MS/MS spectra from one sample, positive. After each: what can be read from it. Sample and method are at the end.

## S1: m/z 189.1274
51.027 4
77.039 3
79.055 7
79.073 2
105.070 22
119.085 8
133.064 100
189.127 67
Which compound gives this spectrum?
Ion formula C13H17O+; adduct and structure open. Estimated probability 0.99. Elutes at 94 s.
Assigned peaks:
- 79.055 C6H7+ loss of C7H10O
- 105.070 C8H9+ loss of C5H8O
- 119.085 C9H11+ loss of C4H6O
- 133.064 C9H9O+ loss of C4H8
- 189.127 C13H17O+ precursor

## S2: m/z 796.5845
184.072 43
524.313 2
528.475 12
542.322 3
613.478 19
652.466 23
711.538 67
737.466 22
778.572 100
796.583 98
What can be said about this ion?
Ion C45H83NO8P+, likely [M+H]+ of C45H82NO8P; structure open. Likely class: Glycerophospholipids. Estimated probability 0.92. Elutes at 335 s.
Assigned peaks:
- 184.072 C5H15NO4P+
- 613.478 C32H70O8P+ loss of C13H13N
- 652.466 C37H67NO6P+ loss of C8H16O2
- 711.538 C41H76O7P+ loss of C4H7NO
- 778.572 C45H81NO7P+ loss of H2O
- 796.583 C45H83NO8P+ precursor

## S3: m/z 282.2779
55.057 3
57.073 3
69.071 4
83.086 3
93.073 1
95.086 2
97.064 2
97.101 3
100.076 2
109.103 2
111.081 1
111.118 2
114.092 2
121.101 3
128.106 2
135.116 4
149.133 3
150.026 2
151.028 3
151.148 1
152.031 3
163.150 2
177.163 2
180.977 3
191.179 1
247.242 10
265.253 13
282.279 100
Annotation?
[M+H]+ of FA 18:1 amide, C18H35NO. Estimated probability 0.90. Elutes at 165 s.
Assigned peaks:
- 69.071 C5H9+
- 83.086 C6H11+ loss of C12H25NO
- 95.086 C7H11+ loss of C11H25NO
- 97.064 C6H9O+ loss of C12H27N
- 97.101 C7H13+ loss of C11H23NO
- 100.076 C5H10NO+ loss of C13H26
- 111.081 C7H11O+ loss of C11H25N
- 114.092 C6H12NO+ loss of C12H24
- 121.101 C9H13+ loss of C9H23NO
- 128.106 C7H14NO+ loss of C11H22
- 135.116 C10H15+ loss of C8H21NO
- 149.133 C11H17+ loss of C7H19NO
- 151.148 C11H19+ loss of C7H17NO
- 247.242 C18H31+ loss of H2O + NH3
- 265.253 C18H33O+ loss of NH3
- 282.279 C18H36NO+ precursor

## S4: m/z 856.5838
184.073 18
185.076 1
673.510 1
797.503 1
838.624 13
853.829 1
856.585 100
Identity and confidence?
Lipid: PC 42:9 (C50H82NO8P, [M+H]+). Elutes at 365 s.
Assigned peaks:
- 184.073 C5H15NO4P+
- 856.585 C50H83NO8P+ precursor

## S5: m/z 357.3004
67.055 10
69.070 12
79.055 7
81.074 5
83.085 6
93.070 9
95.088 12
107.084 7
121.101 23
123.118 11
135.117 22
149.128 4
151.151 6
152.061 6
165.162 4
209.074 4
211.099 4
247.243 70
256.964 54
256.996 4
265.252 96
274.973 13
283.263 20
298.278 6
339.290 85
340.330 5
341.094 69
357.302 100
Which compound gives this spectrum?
[M+H]+ of MG 18:1, C21H40O4. Estimated probability 0.93. Elutes at 177 s.
Assigned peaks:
- 67.055 C5H7+
- 69.070 C5H9+
- 79.055 C6H7+
- 83.085 C6H11+
- 93.070 C7H9+
- 107.084 C8H11+
- 121.101 C9H13+
- 123.118 C9H15+
- 135.117 C10H15+
- 247.243 C18H31+ loss of C3H10O4
- 265.252 C18H33O+ loss of C3H8O3
- 283.263 C18H35O2+ loss of C3H6O2
- 339.290 C21H39O3+ loss of H2O
- 357.302 C21H41O4+ precursor

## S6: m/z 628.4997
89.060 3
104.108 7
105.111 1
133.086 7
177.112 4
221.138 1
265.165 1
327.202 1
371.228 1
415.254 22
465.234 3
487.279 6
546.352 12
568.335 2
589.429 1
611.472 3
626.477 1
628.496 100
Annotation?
Ion formula C32H70NO10+; adduct and structure open. Estimated probability 0.92. Elutes at 144 s.
Assigned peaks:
- 89.060 C4H9O2+
- 133.086 C6H13O3+
- 177.112 C8H17O4+
- 221.138 C10H21O5+
- 327.202 C14H31O8+
- 371.228 C16H35O9+
- 415.254 C18H39O10+
- 611.472 C32H67O10+ loss of NH3
- 628.496 C32H70NO10+ precursor

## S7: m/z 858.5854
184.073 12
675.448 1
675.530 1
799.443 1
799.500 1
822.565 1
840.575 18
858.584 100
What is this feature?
Not annotated. Elutes at 211 s.

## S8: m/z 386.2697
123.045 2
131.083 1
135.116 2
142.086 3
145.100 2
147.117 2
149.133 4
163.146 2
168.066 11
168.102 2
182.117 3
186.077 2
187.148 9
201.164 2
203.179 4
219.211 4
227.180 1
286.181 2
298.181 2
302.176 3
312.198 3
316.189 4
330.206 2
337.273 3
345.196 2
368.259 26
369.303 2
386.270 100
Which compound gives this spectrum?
Ion C24H36NO3+, likely [M+H]+ of C24H35NO3; structure open. Estimated probability 0.89. Elutes at 105 s.
Structure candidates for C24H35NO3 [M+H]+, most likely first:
- CC=C(C)C1C(C)=CC2CCCC(C)C2C1C(O)=C1C(=O)NC(C(C)C)C1=O (in silico) 0.07
- CC=C(C)C1C(C)=CC2CCCC(C)C2C1C(=O)C1=C(O)C(CC)N(C)C1=O (in silico) 0.05
- other 0.88
Assigned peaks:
- 123.045 C7H7O2+
- 135.116 C10H15+
- 142.086 C7H12NO2+
- 145.100 C11H13+
- 147.117 C11H15+
- 149.133 C11H17+
- 168.066 C8H10NO3+
- 168.102 C9H14NO2+
- 182.117 C10H16NO2+
- 187.148 C14H19+ loss of C10H17NO3
- 201.164 C15H21+ loss of C9H15NO3
- 203.179 C15H23+ loss of C9H13NO3
- 219.211 C16H27+ loss of C8H9NO3
- 227.180 C17H23+ loss of C7H13NO3
- 286.181 C18H24NO2+ loss of C6H12O
- 298.181 C19H24NO2+ loss of C5H12O
- 302.176 C18H24NO3+ loss of C6H12
- 312.198 C20H26NO2+ loss of C4H10O
- 316.189 C19H26NO3+ loss of C5H10
- 330.206 C20H28NO3+ loss of C4H8
- 368.259 C24H34NO2+ loss of H2O
- 386.270 C24H36NO3+ precursor

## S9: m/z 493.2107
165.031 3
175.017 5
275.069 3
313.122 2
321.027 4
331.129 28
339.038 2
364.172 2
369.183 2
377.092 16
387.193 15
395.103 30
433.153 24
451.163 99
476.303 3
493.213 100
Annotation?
Unknown. Elutes at 51 s.

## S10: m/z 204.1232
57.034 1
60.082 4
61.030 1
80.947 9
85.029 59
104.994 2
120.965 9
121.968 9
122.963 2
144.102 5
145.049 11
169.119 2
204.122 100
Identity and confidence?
Ion formula C9H18NO4+; adduct and structure open. Estimated probability 1.00. Elutes at 23 s.
Assigned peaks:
- 85.029 C4H5O2+ loss of C5H13NO2
- 144.102 C7H14NO2+ loss of C2H4O2
- 145.049 C6H9O4+ loss of C3H9N
- 204.122 C9H18NO4+ precursor

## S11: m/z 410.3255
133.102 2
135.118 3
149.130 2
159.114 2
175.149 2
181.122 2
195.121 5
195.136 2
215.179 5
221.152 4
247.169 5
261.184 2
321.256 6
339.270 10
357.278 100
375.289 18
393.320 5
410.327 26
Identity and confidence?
ChenoDeoxyCholic acid, CC(CCC(=O)O)C1CCC2C3C(O)CC4CC(O)CCC4(C)C3CCC12C or a close isomer (C24H40O4, [M+NH4]+). Likely class: Steroids and steroid derivatives. Estimated probability 0.94. Elutes at 38 s.
Structure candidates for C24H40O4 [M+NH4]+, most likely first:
- Deoxycholic acid, CC(CCC(=O)O)C1CCC2C3CCC4CC(O)CCC4(C)C3CC(O)C12C 0.30
- ChenoDeoxyCholic acid, CC(CCC(=O)O)C1CCC2C3C(O)CC4CC(O)CCC4(C)C3CCC12C 0.11
- Hyodeoxycholic acid, CC(CCC(=O)O)C1CCC2C3CC(O)C4CC(O)CCC4(C)C3CCC12C 0.09
- 11beta,12beta-Dihydroxy-5beta-cholan-24-oic Acid, CC(CCC(=O)O)C1CCC2C3CCC4CCCCC4(C)C3C(O)C(O)C12C 0.05
- CC(CCC(=O)O)C1CCC2C3CCC4CC(O)CCC4(C)C3C(O)CC12C 0.05
- other 0.40
Assigned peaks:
- 215.179 C16H23+ loss of C8H21NO4
- 321.256 C24H33+ loss of H11NO4
- 339.270 C24H35O+ loss of H9NO3
- 357.278 C24H37O2+ loss of 2 H2O + NH3
- 375.289 C24H39O3+ loss of H2O + NH3
- 410.327 C24H44NO4+ precursor

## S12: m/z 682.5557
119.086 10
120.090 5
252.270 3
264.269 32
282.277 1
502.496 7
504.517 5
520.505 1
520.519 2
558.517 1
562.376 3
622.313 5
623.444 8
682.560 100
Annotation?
Ion formula C40H76NO7+; adduct and structure open. Estimated probability 0.97. Elutes at 374 s.
Assigned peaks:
- 119.086 C9H11+
- 252.270 C17H34N+
- 264.269 C18H34N+
- 502.496 C34H64NO+ loss of C6H12O6
- 504.517 C34H66NO+ loss of C6H10O6
- 682.560 C40H76NO7+ precursor

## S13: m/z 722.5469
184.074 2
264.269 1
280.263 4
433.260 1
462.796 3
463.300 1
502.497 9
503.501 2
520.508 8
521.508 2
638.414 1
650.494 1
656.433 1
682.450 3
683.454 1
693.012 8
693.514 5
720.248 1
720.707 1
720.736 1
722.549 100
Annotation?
Ion formula C40H78NNaO6P+; adduct and structure open. This ion alone may not settle the call. Estimated probability 0.93. Elutes at 353 s.
Assigned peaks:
- 264.269 C18H34N+
- 722.549 C40H78NNaO6P+ precursor

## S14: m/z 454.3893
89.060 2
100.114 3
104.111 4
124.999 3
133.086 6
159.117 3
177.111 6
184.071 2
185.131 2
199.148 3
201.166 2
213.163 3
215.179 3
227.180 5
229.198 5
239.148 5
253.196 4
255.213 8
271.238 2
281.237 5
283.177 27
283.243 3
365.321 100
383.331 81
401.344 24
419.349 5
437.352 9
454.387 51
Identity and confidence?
Ion C27H52NO4+, likely [M+NH4]+ of C27H48O4; structure open. Likely class: Steroids and steroid derivatives. Estimated probability 0.93. Elutes at 76 s.
Structure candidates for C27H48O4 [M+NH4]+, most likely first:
- 5beta-cholestane-3alpha,7alpha,12alpha,26-tetrol, CC(CO)CCCC(C)C1CCC2C3C(O)CC4CC(O)CCC4(C)C3CC(O)C12C 0.11
- Cholestane-3,7,12,25-tetrol, CC(CCCC(C)(C)O)C1CCC2C3C(O)CC4CC(O)CCC4(C)C3CC(O)C12C 0.09
- 5beta-Cholestane-3alpha,7alpha,12alpha,23-tetrol, CC(C)CC(O)CC(C)C1CCC2C3C(O)CC4CC(O)CCC4(C)C3CC(O)C12C 0.07
- 5beta-cholestane-3alpha,7alpha,12alpha,24-tetrol, CC(C)C(O)CCC(C)C1CCC2C3C(O)CC4CC(O)CCC4(C)C3CC(O)C12C 0.04
- other 0.69
Assigned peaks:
- 227.180 C17H23+
- 365.321 C27H41+ loss of H11NO4
- 383.331 C27H43O+ loss of H9NO3
- 401.344 C27H45O2+ loss of 2 H2O + NH3
- 419.349 C27H47O3+ loss of H2O + NH3
- 454.387 C27H52NO4+ precursor

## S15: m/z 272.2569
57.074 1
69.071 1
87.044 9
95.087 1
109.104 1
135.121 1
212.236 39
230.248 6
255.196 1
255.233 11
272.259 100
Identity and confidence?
Ion formula C16H34NO2+; adduct and structure open. Estimated probability 1.00. Elutes at 79 s.
Assigned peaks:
- 87.044 C4H7O2+ loss of C12H27N
- 212.236 C14H30N+ loss of C2H4O2
- 230.248 C14H32NO+ loss of C2H2O
- 255.233 C16H31O2+ loss of NH3
- 272.259 C16H34NO2+ precursor

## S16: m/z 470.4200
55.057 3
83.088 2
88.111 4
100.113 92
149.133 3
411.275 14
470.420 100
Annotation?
Ion formula C28H56NO4+; adduct and structure open. Likely class: Carboxylic acids and derivatives. Estimated probability 0.96. Elutes at 253 s.
Structure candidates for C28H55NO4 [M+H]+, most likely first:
- CCCCCCCCCCCCCCCCCCOC(=O)C(CC(C)C)N(C)C(=O)OCC 0.06
- CCCCCCCCCCCCCCCCCOC(=O)C(CC(C)C)N(C)C(=O)OCCC 0.06
- CCCCCCCCCCCCCCCOC(=O)C(CC(C)C)N(C)C(=O)OCC(C)(C)C 0.05
- CCCCCCCCCCCCCCCCOC(=O)C(CC(C)C)N(C)C(=O)OCC(C)C 0.05
- CCCCCCCCCCCCCCCCOC(=O)C(CC(C)C)N(C)C(=O)OCCCC 0.04
- other 0.74
Assigned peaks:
- 100.113 C6H14N+
- 470.420 C28H56NO4+ precursor

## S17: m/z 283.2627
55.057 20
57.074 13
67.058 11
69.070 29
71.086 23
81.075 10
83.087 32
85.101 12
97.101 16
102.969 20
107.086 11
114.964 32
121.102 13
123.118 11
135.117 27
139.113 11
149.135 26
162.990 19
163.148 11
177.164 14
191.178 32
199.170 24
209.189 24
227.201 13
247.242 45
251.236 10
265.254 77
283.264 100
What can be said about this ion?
Ion formula C18H35O2+; adduct and structure open. Estimated probability 1.00. Elutes at 183 s.
Assigned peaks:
- 69.070 C5H9+
- 71.086 C5H11+
- 83.087 C6H11+
- 85.101 C6H13+ loss of C12H22O2
- 97.101 C7H13+ loss of C11H22O2
- 107.086 C8H11+ loss of C10H24O2
- 121.102 C9H13+ loss of C9H22O2
- 123.118 C9H15+ loss of C9H20O2
- 135.117 C10H15+ loss of C8H20O2
- 139.113 C9H15O+ loss of C9H20O
- 199.170 C12H23O2+ loss of C6H12
- 209.189 C14H25O+ loss of C4H10O
- 227.201 C14H27O2+ loss of C4H8
- 247.242 C18H31+ loss of 2 H2O
- 251.236 C17H31O+ loss of CH4O
- 265.254 C18H33O+ loss of H2O
- 283.264 C18H35O2+ precursor

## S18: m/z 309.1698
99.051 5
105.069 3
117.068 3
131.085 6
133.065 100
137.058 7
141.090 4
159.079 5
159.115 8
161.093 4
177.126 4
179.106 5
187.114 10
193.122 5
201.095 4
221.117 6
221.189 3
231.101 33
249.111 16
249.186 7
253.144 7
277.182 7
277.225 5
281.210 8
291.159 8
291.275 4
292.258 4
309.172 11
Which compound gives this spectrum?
Ion formula probably C17H25O5+. Estimated probability 0.86. Elutes at 79 s.
Assigned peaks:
- 131.085 C10H11+ loss of C7H14O5
- 133.065 C9H9O+ loss of C8H16O4
- 159.079 C11H11O+ loss of C6H14O4
- 179.106 C11H15O2+ loss of C6H10O3
- 193.122 C12H17O2+ loss of C5H8O3
- 221.117 C13H17O3+ loss of C4H8O2
- 231.101 C14H15O3+ loss of C3H10O2
- 249.111 C14H17O4+ loss of C3H8O
- 253.144 C14H21O4+ loss of C3H4O
- 291.159 C17H23O4+ loss of H2O
- 309.172 C17H25O5+ precursor

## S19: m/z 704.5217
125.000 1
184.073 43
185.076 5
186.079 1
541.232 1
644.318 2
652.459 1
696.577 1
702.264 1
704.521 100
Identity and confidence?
PC 30:1, C38H74NO8P, [M+H]+; phosphatidylcholine by its class-specific fragments. Only the total of carbons and double bonds is known. Elutes at 338 s.
Assigned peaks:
- 184.073 C5H15NO4P+
- 704.521 C38H75NO8P+ precursor

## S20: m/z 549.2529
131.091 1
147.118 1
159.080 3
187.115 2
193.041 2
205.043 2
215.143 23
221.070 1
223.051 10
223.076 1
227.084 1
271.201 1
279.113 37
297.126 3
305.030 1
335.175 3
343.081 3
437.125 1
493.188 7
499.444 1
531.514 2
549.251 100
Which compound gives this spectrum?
Ion C29H43O6P2+, likely [M+H]+ of C29H42O6P2; structure open. Likely class: Benzene and substituted derivatives. Estimated probability 0.93. Elutes at 440 s.
Structure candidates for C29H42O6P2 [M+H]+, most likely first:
- CC(C)(C)c1ccc(OP2OCC3(CO2)COP(Oc2ccc(C(C)(C)C)cc2C(C)(C)C)OC3)cc1 0.43
- CC(C)(C)c1ccc(OP2OCC3(COP(Oc4ccccc4C(C)(C)C)OC3)CO2)c(C(C)(C)C)c1 0.32
- other 0.25
Assigned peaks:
- 159.080 C11H11O+
- 215.143 C15H19O+
- 221.070 C5H19O5P2+
- 493.188 C25H35O6P2+ loss of C4H8
- 549.251 C29H43O6P2+ precursor

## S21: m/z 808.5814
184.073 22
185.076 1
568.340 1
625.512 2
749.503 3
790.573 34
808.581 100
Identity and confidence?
Fragments are those of a phosphatidylcholine. Mass fits PC 38:5, C46H82NO8P, as [M+H]+. Only the total of carbons and double bonds is known. Elutes at 300 s.
Assigned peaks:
- 184.073 C5H15NO4P+
- 790.573 C46H81NO7P+ loss of H2O
- 808.581 C46H83NO8P+ precursor

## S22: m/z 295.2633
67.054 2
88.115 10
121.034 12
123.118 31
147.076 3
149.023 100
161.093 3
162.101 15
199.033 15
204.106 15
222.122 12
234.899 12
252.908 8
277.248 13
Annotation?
No confident match or formula. Elutes at 181 s.

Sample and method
Organism: Ovis aries
Material: plasma
Dose: low
Treatment: gestational BPA
Study: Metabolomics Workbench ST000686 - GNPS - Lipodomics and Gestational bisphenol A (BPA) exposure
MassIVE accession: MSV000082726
